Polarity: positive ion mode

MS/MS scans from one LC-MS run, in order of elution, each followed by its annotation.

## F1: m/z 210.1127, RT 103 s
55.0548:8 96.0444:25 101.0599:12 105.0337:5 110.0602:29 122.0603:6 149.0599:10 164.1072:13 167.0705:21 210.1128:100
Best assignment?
Composition C11H16NO3+; not identified further. Estimated probability 0.93.
Assigned peaks: m/z 55.0548 C4H7+ | m/z 96.0444 C5H6NO+ | m/z 101.0599 C5H9O2+ | m/z 105.0337 C7H5O+ | m/z 110.0602 C6H8NO+ | m/z 122.0603 C7H8NO+ (loss of C4H8O2) | m/z 149.0599 C9H9O2+ (loss of C2H7NO) | m/z 164.1072 C10H14NO+ (loss of CH2O2) | m/z 167.0705 C9H11O3+ (loss of C2H5N) | m/z 210.1128 C11H16NO3+ precursor

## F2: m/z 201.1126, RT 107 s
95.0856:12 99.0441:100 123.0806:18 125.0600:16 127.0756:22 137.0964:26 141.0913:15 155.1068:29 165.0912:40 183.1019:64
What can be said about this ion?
Composition C10H17O4+; not identified further. Estimated probability 1.00.
Assigned peaks: m/z 95.0856 C7H11+ | m/z 99.0441 C5H7O2+ | m/z 123.0806 C8H11O+ (loss of C2H6O3) | m/z 125.0600 C7H9O2+ (loss of C3H8O2) | m/z 127.0756 C7H11O2+ (loss of C3H6O2) | m/z 137.0964 C9H13O+ (loss of CH2O2 + H2O) | m/z 141.0913 C8H13O2+ (loss of C2H4O2) | m/z 155.1068 C9H15O2+ (loss of CH2O2) | m/z 165.0912 C10H13O2+ (loss of 2 H2O) | m/z 183.1019 C10H15O3+ (loss of H2O)

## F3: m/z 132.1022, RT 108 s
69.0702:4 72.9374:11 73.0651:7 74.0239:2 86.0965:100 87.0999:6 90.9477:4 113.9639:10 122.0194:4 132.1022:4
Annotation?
Likely formula C6H13NO2 ([M+H]+, ion C6H14NO2+). Class: Carboxylic acids and derivatives. Estimated probability 0.99.
Possible structures for C6H13NO2 [M+H]+ (probability): Leucine, CC(C)CC(N)C(=O)O: 11% | Isoleucine, CCC(C)C(N)C(=O)O: 11% | Norleucine, CCCCC(N)C(=O)O: 5% | none of these: 73%
Assigned peaks: m/z 73.0651 C4H9O+ (loss of C2H5NO) | m/z 86.0965 C5H12N+ (loss of CH2O2) | m/z 132.1022 C6H14NO2+ precursor

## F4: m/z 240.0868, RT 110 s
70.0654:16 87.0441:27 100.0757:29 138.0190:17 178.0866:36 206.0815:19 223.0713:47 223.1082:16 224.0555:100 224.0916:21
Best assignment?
Composition C11H14NO5+; not identified further. Estimated probability 1.00.
Assigned peaks: m/z 70.0654 C4H8N+ | m/z 87.0441 C4H7O2+ | m/z 100.0757 C5H10NO+ | m/z 138.0190 C6H4NO3+ | m/z 178.0866 C10H12NO2+ (loss of CH2O3) | m/z 224.0555 C10H10NO5+ (loss of CH4)

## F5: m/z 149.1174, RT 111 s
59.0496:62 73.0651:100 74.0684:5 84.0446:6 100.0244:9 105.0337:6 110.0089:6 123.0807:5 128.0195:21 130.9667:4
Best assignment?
Likely formula C7H16O3 ([M+H]+, ion C7H17O3+). Class: Organooxygen compounds. Estimated probability 0.99.
Assigned peaks: m/z 59.0496 C3H7O+ (loss of C4H10O2) | m/z 73.0651 C4H9O+ (loss of C3H8O2)

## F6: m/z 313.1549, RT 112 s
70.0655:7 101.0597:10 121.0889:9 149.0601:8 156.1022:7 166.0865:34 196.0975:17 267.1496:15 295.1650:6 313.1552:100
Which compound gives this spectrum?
Likely formula C18H20N2O3 ([M+H]+, ion C18H21N2O3+). Estimated probability 0.89.
Assigned peaks: m/z 70.0655 C4H8N+ | m/z 101.0597 C5H9O2+ | m/z 121.0889 C8H11N+• | m/z 149.0601 C9H9O2+ | m/z 156.1022 C8H14NO2+ | m/z 166.0865 C9H12NO2+ | m/z 196.0975 C10H14NO3+ | m/z 267.1496 C17H19N2O+ (loss of CH2O2) | m/z 313.1552 C18H21N2O3+ precursor

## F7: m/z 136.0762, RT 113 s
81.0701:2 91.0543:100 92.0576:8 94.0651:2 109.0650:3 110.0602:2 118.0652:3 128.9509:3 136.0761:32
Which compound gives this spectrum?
Composition C8H10NO+; not identified further. Class: Benzene and substituted derivatives. Estimated probability 0.99.
Assigned peaks: m/z 91.0543 C7H7+ (loss of CH3NO) | m/z 136.0761 C8H10NO+ precursor

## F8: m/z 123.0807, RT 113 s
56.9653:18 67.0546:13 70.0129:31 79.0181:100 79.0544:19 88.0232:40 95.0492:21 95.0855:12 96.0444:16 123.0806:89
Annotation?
Likely formula C8H10O ([M+H]+, ion C8H11O+). Estimated probability 0.96.
Assigned peaks: m/z 67.0546 C5H7+ (loss of C3H4O) | m/z 79.0181 C5H3O+ (loss of C3H8) | m/z 79.0544 C6H7+ (loss of C2H4O) | m/z 95.0492 C6H7O+ (loss of C2H4) | m/z 95.0855 C7H11+ (loss of CO) | m/z 123.0806 C8H11O+ precursor
